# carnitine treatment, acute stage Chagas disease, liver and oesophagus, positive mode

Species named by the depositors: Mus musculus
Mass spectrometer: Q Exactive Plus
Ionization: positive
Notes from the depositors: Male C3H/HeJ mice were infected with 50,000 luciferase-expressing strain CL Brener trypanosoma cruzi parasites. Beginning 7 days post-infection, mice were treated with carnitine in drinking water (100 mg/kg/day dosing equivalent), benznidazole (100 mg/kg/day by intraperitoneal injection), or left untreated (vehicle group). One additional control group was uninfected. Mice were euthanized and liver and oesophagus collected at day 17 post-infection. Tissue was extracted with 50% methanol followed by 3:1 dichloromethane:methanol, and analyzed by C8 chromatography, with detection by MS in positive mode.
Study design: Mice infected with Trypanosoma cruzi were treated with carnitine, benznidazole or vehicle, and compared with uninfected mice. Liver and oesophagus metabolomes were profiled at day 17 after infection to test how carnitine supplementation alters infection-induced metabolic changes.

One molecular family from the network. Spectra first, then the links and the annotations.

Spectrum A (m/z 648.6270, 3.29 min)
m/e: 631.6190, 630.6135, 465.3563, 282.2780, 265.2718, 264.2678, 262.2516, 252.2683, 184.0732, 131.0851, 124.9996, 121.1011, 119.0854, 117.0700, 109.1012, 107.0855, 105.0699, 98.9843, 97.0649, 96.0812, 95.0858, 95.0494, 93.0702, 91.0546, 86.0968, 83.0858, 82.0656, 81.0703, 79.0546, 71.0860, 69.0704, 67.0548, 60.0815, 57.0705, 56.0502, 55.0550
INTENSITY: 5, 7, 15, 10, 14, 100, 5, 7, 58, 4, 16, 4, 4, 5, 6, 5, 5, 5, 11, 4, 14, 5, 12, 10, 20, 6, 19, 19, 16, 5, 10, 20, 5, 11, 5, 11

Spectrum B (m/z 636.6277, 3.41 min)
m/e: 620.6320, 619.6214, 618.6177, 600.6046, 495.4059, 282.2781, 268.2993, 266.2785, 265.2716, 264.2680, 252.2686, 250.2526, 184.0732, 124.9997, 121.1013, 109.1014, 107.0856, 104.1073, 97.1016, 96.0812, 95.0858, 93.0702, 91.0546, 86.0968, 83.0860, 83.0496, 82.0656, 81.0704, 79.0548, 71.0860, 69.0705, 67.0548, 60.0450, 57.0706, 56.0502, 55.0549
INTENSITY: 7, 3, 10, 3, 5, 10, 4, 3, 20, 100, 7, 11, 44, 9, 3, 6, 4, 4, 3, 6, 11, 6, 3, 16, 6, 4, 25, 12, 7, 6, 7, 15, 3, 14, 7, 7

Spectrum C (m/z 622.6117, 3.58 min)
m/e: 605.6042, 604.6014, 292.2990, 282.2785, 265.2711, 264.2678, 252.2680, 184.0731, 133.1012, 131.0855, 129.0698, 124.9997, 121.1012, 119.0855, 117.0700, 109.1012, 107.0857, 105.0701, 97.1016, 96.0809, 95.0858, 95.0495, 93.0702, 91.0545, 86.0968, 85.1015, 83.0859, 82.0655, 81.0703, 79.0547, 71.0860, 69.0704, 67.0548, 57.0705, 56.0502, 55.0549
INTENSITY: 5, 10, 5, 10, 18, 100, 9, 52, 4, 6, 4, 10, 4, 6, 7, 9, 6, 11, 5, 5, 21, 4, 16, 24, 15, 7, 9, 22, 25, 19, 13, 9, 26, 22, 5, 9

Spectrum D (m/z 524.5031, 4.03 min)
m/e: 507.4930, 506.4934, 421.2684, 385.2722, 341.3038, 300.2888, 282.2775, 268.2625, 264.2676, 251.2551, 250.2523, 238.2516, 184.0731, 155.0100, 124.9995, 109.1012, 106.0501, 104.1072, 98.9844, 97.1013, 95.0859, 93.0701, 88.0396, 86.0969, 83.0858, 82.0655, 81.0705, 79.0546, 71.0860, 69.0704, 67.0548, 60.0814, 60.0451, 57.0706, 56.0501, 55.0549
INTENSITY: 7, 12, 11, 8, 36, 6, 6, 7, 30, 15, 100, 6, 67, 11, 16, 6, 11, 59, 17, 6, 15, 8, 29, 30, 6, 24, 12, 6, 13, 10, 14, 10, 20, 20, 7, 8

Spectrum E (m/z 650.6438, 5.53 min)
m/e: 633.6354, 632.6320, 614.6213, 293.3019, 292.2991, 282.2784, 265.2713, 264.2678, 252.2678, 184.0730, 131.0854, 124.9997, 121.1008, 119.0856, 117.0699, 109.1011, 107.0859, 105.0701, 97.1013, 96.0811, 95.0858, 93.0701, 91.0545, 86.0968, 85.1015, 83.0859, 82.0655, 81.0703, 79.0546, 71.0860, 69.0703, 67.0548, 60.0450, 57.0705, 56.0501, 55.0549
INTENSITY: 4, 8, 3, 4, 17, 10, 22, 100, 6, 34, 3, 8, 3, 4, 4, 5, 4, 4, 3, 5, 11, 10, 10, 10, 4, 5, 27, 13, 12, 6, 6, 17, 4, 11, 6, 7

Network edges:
C to A: +26.0153, +C2H2
B to A: +11.9993, +C
C to E: +28.0321, +C2H4
D to B: +112.1246, +C8H16

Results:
A: ceramide; Cer 18:1;O2/24:1; C42H81NO3; [M+H]+.
C: Lipid: Cer 18:1;O2/22:0 (C40H79NO3, [M+H]+).
B: [M+H]+ of Cer 18:1;O2/23:0, C41H81NO3 (rule-based lipid annotation).
E: [M+H]+ of Cer 18:1;O2/24:0, C42H83NO3 (rule-based lipid annotation).
D: ceramide; Cer 33:1;O2; C33H65NO3; [M+H]+.
